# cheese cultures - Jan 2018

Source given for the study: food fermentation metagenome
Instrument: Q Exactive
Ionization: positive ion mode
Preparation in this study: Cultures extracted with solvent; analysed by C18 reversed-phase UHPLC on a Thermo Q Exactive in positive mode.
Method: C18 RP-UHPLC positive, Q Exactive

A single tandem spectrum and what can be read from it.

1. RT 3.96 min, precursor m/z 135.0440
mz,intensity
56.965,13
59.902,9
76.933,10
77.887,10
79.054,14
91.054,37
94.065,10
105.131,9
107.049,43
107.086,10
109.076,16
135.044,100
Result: Composition C8H7O2+; not identified further.
Peak formulas, by exact mass: 79.054: C6H7+ (C2O2 lost); 91.054: C7H7+ (CO2 lost); 107.049: C7H7O+ (CO lost); 135.044: C8H7O2+ (precursor)
Structure candidates for C8H6O2 [M+H]+, most likely first: Phthalide, O=C1OCc2ccccc21: 0.33; none of these: 0.67
